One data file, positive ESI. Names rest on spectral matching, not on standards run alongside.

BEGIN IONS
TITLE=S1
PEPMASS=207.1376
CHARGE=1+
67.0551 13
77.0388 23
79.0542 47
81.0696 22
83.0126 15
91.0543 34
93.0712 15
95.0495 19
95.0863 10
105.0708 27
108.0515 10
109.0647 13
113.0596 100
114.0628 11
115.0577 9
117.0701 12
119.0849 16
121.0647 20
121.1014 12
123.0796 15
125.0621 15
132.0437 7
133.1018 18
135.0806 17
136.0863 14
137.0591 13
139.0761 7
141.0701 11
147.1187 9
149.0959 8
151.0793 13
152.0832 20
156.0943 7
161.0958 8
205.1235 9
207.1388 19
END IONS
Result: Likely formula C13H18O2 ([M+H]+, ion C13H19O2+). Retention 600 s.
Fragment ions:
  67.0551: C5H7+
  77.0388: C6H5+
  79.0542: C6H7+
  81.0696: C6H9+
  83.0126: C4H3O2+
  91.0543: C7H7+
  95.0495: C6H7O+
  95.0863: C7H11+
  105.0708: C8H9+
  109.0647: C7H9O+ (loss of C6H10O)
  113.0596: C6H9O2+ (loss of C7H10)
  117.0701: C9H9+ (loss of C4H10O2)
  119.0849: C9H11+ (loss of C4H8O2)
  121.0647: C8H9O+ (loss of C5H10O)
  121.1014: C9H13+ (loss of C4H6O2)
  123.0796: C8H11O+ (loss of C5H8O)
  133.1018: C10H13+ (loss of C3H6O2)
  135.0806: C9H11O+ (loss of C4H8O)
  137.0591: C8H9O2+ (loss of C5H10)
  139.0761: C8H11O2+ (loss of C5H8)
  141.0701: C11H9+ (loss of C2H10O2)
  149.0959: C10H13O+ (loss of C3H6O)
  152.0832: C9H12O2+•
  161.0958: C11H13O+ (loss of C2H6O)
  207.1388: C13H19O2+ precursor

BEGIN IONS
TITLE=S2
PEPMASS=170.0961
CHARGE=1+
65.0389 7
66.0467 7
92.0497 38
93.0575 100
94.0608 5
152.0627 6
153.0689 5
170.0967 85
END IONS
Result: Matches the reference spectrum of Diphenylamine. Formula C12H11N, ion [M+H]+, structure c1cccc(Nc2ccccc2)c1. (Benzenoids / Benzene and substituted derivatives). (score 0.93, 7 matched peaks). Retention 595 s.
Fragment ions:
  65.0389: C5H5+
  92.0497: C6H6N+ (loss of C6H6)
  93.0575: C6H7N+•
  170.0967: C12H12N+ precursor

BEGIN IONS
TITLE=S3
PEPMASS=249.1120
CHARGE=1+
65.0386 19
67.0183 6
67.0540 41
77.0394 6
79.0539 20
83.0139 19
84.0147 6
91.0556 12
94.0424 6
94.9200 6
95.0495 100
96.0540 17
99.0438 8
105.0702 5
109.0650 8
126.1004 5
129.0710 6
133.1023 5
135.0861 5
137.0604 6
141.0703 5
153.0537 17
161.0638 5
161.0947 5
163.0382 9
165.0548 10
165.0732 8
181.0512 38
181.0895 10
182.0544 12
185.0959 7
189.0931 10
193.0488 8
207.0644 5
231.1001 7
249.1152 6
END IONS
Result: Ion formula C14H17O4+; adduct and structure open. Retention 605 s.
Fragment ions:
  65.0386: C5H5+
  67.0183: C4H3O+
  67.0540: C5H7+
  77.0394: C6H5+
  79.0539: C6H7+
  95.0495: C6H7O+
  99.0438: C5H7O2+
  105.0702: C8H9+
  109.0650: C7H9O+
  133.1023: C10H13+
  137.0604: C8H9O2+
  141.0703: C11H9+
  163.0382: C9H7O3+ (loss of C5H10O)
  165.0548: C9H9O3+ (loss of C5H8O)
  185.0959: C13H13O+ (loss of CH2O2 + H2O)
  193.0488: C10H9O4+ (loss of C4H8)
  207.0644: C11H11O4+ (loss of C3H6)
  249.1152: C14H17O4+ precursor

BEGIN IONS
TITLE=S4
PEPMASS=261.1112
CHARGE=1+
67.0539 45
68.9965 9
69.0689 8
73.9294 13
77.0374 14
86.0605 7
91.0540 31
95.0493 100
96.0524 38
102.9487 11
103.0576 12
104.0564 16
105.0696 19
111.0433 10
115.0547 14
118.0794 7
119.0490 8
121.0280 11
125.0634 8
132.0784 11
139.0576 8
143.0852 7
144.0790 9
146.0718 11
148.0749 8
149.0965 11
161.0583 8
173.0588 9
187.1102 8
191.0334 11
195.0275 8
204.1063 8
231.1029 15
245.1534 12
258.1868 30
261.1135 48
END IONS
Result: Ion formula C15H17O4+; adduct and structure open. Retention 616 s.
Fragment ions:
  67.0539: C5H7+
  68.9965: C3HO2+
  69.0689: C5H9+
  91.0540: C7H7+
  95.0493: C6H7O+
  105.0696: C8H9+
  111.0433: C6H7O2+
  115.0547: C9H7+
  119.0490: C8H7O+
  121.0280: C7H5O2+
  143.0852: C11H11+
  146.0718: C10H10O+•
  149.0965: C10H13O+
  173.0588: C11H9O2+ (loss of C4H8O2)
  191.0334: C10H7O4+ (loss of C5H10)
  231.1029: C14H15O3+ (loss of CH2O)
  261.1135: C15H17O4+ precursor

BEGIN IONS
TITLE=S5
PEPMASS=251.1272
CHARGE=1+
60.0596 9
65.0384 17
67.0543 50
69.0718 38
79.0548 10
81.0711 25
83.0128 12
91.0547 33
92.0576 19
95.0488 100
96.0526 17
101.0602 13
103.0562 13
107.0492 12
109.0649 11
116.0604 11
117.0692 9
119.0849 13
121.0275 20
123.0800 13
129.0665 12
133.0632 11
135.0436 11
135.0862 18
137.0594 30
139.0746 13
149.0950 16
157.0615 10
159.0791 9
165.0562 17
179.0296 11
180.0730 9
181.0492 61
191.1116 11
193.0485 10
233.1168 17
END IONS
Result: Ion formula C14H19O4+; adduct and structure open. Retention 596 s.
Fragment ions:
  65.0384: C5H5+
  67.0543: C5H7+
  79.0548: C6H7+
  83.0128: C4H3O2+
  91.0547: C7H7+
  95.0488: C6H7O+
  101.0602: C5H9O2+
  107.0492: C7H7O+
  109.0649: C7H9O+
  117.0692: C9H9+
  119.0849: C9H11+
  123.0800: C8H11O+
  135.0436: C8H7O2+
  137.0594: C8H9O2+
  139.0746: C8H11O2+
  181.0492: C9H9O4+ (loss of C5H10)
  193.0485: C10H9O4+ (loss of C4H10)
  233.1168: C14H17O3+ (loss of H2O)
Structure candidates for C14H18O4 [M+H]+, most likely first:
  Vertinolide, CC=CC=CC(=O)CCC1(C)OC(=O)C(C)=C1O 0.07
  CC=CC=CC(=O)CCC1(C)OC(O)=C(C)C1=O 0.06
  other 0.87

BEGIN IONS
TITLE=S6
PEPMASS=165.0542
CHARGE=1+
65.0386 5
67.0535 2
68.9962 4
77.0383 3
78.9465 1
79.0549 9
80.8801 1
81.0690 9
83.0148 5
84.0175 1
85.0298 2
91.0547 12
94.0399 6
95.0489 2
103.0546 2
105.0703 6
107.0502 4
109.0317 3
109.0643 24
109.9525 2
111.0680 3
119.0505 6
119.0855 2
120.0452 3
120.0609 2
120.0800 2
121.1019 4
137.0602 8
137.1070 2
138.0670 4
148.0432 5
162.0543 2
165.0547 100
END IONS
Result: Ion formula C9H9O3+; adduct and structure open. Retention 633 s.
Fragment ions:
  65.0386: C5H5+
  67.0535: C5H7+ (loss of C4H2O3)
  77.0383: C6H5+ (loss of C3H4O3)
  79.0549: C6H7+ (loss of C3H2O3)
  81.0690: C6H9+ (loss of C3O3)
  91.0547: C7H7+ (loss of C2H2O3)
  95.0489: C6H7O+ (loss of C3H2O2)
  103.0546: C8H7+ (loss of CH2O3)
  107.0502: C7H7O+ (loss of C2H2O2)
  109.0643: C7H9O+ (loss of C2O2)
  137.0602: C8H9O2+ (loss of CO)
  165.0547: C9H9O3+ precursor

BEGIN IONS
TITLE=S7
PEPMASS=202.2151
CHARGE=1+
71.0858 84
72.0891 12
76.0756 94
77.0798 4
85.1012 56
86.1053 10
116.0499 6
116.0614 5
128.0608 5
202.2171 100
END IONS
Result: Likely formula C12H27NO ([M+H]+, ion C12H28NO+). Retention 602 s.
Fragment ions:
  71.0858: C5H11+
  76.0756: C3H10NO+
  85.1012: C6H13+
  202.2171: C12H28NO+ precursor

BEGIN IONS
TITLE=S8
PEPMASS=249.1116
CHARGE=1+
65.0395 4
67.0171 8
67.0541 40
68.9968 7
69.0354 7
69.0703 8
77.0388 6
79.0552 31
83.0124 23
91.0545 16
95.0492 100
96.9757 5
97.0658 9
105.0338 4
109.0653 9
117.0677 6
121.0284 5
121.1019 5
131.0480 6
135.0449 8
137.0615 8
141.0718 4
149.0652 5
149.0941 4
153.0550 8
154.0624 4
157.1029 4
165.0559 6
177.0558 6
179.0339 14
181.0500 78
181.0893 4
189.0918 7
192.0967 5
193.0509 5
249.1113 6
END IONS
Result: Likely formula C14H16O4 ([M+H]+, ion C14H17O4+). Retention 603 s.
Fragment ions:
  65.0395: C5H5+
  67.0171: C4H3O+
  67.0541: C5H7+
  68.9968: C3HO2+
  69.0703: C5H9+
  77.0388: C6H5+
  79.0552: C6H7+
  83.0124: C4H3O2+
  91.0545: C7H7+
  95.0492: C6H7O+
  97.0658: C6H9O+
  105.0338: C7H5O+
  109.0653: C7H9O+
  121.0284: C7H5O2+
  121.1019: C9H13+
  135.0449: C8H7O2+
  153.0550: C8H9O3+ (loss of C6H8O)
  177.0558: C10H9O3+ (loss of C4H8O)
  179.0339: C9H7O4+ (loss of C5H10)
  181.0500: C9H9O4+ (loss of C5H8)
  189.0918: C12H13O2+ (loss of C2H4O2)
  193.0509: C10H9O4+ (loss of C4H8)
  249.1113: C14H17O4+ precursor

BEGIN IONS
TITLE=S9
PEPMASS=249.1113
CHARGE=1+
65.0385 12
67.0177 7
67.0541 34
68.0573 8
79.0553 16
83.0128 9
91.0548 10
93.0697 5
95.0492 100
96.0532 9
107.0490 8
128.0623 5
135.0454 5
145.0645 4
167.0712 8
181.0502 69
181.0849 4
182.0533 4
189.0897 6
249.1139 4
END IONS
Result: Ion formula C14H17O4+; adduct and structure open. Retention 615 s.
Fragment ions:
  65.0385: C5H5+
  67.0177: C4H3O+
  67.0541: C5H7+
  79.0553: C6H7+
  83.0128: C4H3O2+
  91.0548: C7H7+
  93.0697: C7H9+
  95.0492: C6H7O+
  107.0490: C7H7O+
  145.0645: C10H9O+
  167.0712: C9H11O3+ (loss of C5H6O)
  181.0502: C9H9O4+ (loss of C5H8)
  249.1139: C14H17O4+ precursor

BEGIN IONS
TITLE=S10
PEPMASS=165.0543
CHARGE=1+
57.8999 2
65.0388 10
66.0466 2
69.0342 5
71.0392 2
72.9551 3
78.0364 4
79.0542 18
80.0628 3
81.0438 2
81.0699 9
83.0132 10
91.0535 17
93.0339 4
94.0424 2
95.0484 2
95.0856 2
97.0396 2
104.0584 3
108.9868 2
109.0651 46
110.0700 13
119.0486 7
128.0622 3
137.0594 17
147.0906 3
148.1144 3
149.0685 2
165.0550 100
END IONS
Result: Ion formula C9H9O3+; adduct and structure open. Retention 629 s.
Fragment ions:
  65.0388: C5H5+
  69.0342: C4H5O+ (loss of C5H4O2)
  79.0542: C6H7+ (loss of C3H2O3)
  81.0699: C6H9+ (loss of C3O3)
  83.0132: C4H3O2+ (loss of C5H6O)
  91.0535: C7H7+ (loss of C2H2O3)
  93.0339: C6H5O+ (loss of C3H4O2)
  95.0484: C6H7O+ (loss of C3H2O2)
  109.0651: C7H9O+ (loss of C2O2)
  119.0486: C8H7O+ (loss of CH2O2)
  137.0594: C8H9O2+ (loss of CO)
  165.0550: C9H9O3+ precursor

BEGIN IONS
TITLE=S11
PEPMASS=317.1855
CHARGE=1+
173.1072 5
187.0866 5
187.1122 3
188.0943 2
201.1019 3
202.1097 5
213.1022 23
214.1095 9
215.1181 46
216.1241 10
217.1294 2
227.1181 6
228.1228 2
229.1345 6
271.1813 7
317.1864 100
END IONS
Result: Likely formula C18H24N2O3 ([M+H]+, ion C18H25N2O3+). Retention 637 s.
Fragment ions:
  173.1072: C11H13N2+
  187.0866: C11H11N2O+
  187.1122: C13H15O+
  201.1019: C12H13N2O+
  202.1097: C12H14N2O+•
  213.1022: C13H13N2O+
  214.1095: C13H14N2O+•
  215.1181: C13H15N2O+
  227.1181: C14H15N2O+ (loss of C4H10O2)
  229.1345: C14H17N2O+ (loss of C4H8O2)
  271.1813: C17H23N2O+ (loss of CH2O2)
  317.1864: C18H25N2O3+ precursor

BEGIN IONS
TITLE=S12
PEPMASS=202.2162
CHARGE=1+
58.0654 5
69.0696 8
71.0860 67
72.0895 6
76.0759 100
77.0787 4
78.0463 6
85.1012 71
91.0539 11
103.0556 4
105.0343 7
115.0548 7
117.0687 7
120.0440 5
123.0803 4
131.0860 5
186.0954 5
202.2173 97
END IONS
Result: Likely formula C12H27NO ([M+H]+, ion C12H28NO+). Retention 623 s.
Fragment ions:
  58.0654: C3H8N+
  69.0696: C5H9+
  71.0860: C5H11+
  76.0759: C3H10NO+
  85.1012: C6H13+
  202.2173: C12H28NO+ precursor

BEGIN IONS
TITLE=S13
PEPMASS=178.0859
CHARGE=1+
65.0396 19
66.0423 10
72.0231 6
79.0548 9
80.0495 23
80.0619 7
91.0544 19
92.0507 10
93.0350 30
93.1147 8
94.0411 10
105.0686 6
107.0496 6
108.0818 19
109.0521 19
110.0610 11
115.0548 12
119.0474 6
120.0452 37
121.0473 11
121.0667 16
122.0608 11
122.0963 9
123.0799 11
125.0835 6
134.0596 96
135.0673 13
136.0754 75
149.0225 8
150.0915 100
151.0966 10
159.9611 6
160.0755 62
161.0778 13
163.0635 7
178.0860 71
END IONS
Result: Ion formula C10H12NO2+; adduct and structure open. Retention 616 s.
Fragment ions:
  65.0396: C5H5+
  79.0548: C6H7+ (loss of C4H5NO2)
  80.0495: C5H6N+ (loss of C5H6O2)
  91.0544: C7H7+ (loss of C3H5NO2)
  107.0496: C7H7O+ (loss of C3H5NO)
  108.0818: C7H10N+ (loss of C3H2O2)
  109.0521: C6H7NO+•
  110.0610: C6H8NO+ (loss of C4H4O)
  115.0548: C9H7+ (loss of CH5NO2)
  120.0452: C7H6NO+ (loss of C3H6O)
  122.0608: C7H8NO+ (loss of C3H4O)
  122.0963: C8H12N+ (loss of C2O2)
  123.0799: C8H11O+ (loss of C2HNO)
  134.0596: C8H8NO+ (loss of C2H4O)
  135.0673: C8H9NO+•
  136.0754: C8H10NO+ (loss of C2H2O)
  150.0915: C9H12NO+ (loss of CO)
  160.0755: C10H10NO+ (loss of H2O)
  178.0860: C10H12NO2+ precursor

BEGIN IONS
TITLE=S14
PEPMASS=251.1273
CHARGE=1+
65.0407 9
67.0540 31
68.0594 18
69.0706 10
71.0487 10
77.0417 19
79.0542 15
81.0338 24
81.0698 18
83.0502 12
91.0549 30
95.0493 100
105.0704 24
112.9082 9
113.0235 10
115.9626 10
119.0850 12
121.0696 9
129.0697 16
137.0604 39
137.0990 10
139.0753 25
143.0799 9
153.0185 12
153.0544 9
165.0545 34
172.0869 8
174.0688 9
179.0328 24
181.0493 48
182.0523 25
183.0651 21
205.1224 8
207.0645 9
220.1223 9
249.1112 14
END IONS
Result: Ion formula C14H19O4+; adduct and structure open. Retention 597 s.
Fragment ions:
  67.0540: C5H7+
  69.0706: C5H9+
  71.0487: C4H7O+
  79.0542: C6H7+
  81.0338: C5H5O+
  81.0698: C6H9+
  83.0502: C5H7O+
  91.0549: C7H7+
  95.0493: C6H7O+
  105.0704: C8H9+
  113.0235: C5H5O3+
  119.0850: C9H11+
  129.0697: C10H9+
  137.0604: C8H9O2+
  139.0753: C8H11O2+
  153.0185: C7H5O4+ (loss of C7H14)
  153.0544: C8H9O3+ (loss of C6H10O)
  165.0545: C9H9O3+ (loss of C5H10O)
  181.0493: C9H9O4+ (loss of C5H10)
  183.0651: C9H11O4+ (loss of C5H8)
  205.1224: C13H17O2+ (loss of CH2O2)
  207.0645: C11H11O4+ (loss of C3H8)

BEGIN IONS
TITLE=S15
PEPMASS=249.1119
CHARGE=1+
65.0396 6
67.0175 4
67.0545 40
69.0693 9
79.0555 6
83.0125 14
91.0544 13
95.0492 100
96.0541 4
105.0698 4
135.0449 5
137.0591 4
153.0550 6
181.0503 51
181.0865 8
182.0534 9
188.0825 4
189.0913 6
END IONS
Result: Ion formula C14H17O4+; adduct and structure open. Retention 617 s.
Fragment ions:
  65.0396: C5H5+
  67.0175: C4H3O+
  67.0545: C5H7+
  69.0693: C5H9+
  83.0125: C4H3O2+
  91.0544: C7H7+
  95.0492: C6H7O+
  105.0698: C8H9+
  135.0449: C8H7O2+
  137.0591: C8H9O2+
  153.0550: C8H9O3+ (loss of C6H8O)
  181.0503: C9H9O4+ (loss of C5H8)
  181.0865: C10H13O3+ (loss of C4H4O)
  189.0913: C12H13O2+ (loss of C2H4O2)

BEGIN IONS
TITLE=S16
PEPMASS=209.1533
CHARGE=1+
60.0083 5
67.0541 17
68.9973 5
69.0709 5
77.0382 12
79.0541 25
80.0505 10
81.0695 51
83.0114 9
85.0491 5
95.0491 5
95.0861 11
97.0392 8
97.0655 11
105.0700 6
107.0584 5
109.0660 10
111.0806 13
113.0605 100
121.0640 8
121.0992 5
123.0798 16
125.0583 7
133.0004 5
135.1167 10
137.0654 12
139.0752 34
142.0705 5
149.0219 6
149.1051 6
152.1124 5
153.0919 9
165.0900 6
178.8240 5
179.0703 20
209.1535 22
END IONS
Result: Likely formula C13H20O2 ([M+H]+, ion C13H21O2+). Retention 625 s.
Fragment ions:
  67.0541: C5H7+
  68.9973: C3HO2+
  69.0709: C5H9+
  77.0382: C6H5+
  79.0541: C6H7+
  81.0695: C6H9+
  95.0491: C6H7O+
  95.0861: C7H11+
  97.0655: C6H9O+
  105.0700: C8H9+
  111.0806: C7H11O+ (loss of C6H10O)
  113.0605: C6H9O2+ (loss of C7H12)
  121.0640: C8H9O+ (loss of C5H12O)
  123.0798: C8H11O+ (loss of C5H10O)
  135.1167: C10H15+ (loss of C3H6O2)
  139.0752: C8H11O2+ (loss of C5H10)
  153.0919: C9H13O2+ (loss of C4H8)
  209.1535: C13H21O2+ precursor

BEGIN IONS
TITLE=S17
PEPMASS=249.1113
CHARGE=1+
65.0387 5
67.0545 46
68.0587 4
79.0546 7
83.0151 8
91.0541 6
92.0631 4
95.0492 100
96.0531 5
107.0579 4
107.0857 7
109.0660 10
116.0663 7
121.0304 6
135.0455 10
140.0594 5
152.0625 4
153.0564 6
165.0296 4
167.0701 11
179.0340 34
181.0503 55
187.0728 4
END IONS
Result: Ion formula C14H17O4+; adduct and structure open. Retention 601 s.
Fragment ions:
  65.0387: C5H5+
  67.0545: C5H7+
  79.0546: C6H7+
  91.0541: C7H7+
  95.0492: C6H7O+
  107.0857: C8H11+
  167.0701: C9H11O3+ (loss of C5H6O)
  179.0340: C9H7O4+ (loss of C5H10)
  181.0503: C9H9O4+ (loss of C5H8)

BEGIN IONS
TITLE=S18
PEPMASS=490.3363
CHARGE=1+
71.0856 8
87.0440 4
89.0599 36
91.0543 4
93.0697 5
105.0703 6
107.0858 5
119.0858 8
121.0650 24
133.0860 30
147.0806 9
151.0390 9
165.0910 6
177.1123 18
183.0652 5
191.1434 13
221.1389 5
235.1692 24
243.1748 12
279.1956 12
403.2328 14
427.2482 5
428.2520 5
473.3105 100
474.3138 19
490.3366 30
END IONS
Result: Likely formula C25H44O8 ([M+NH4]+, ion C25H48NO8+). Retention 600 s.
Fragment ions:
  71.0856: C5H11+
  87.0440: C4H7O2+
  89.0599: C4H9O2+
  91.0543: C7H7+
  93.0697: C7H9+
  105.0703: C8H9+
  107.0858: C8H11+
  119.0858: C9H11+
  121.0650: C8H9O+
  133.0860: C6H13O3+
  147.0806: C10H11O+
  151.0390: C8H7O3+
  165.0910: C10H13O2+
  177.1123: C8H17O4+
  183.0652: C9H11O4+
  191.1434: C13H19O+
  221.1389: C10H21O5+
  235.1692: C15H23O2+
  243.1748: C17H23O+
  403.2328: C20H35O8+ (loss of C5H13N)
  473.3105: C25H45O8+ (loss of NH3)
  490.3366: C25H48NO8+ precursor
Structure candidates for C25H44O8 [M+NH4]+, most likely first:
  CCC(C)(C)c1ccc(OCCOCCOCCOCCOCCOCCOCCO)cc1 (in silico) 0.12
  other 0.88

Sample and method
Sample origin: Penicillium chrysogenum
Instrument: impact II
Preparation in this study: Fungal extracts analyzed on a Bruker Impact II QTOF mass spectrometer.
Material: fungal extract
Dataset: Set of Amazonian fungal strains part 3
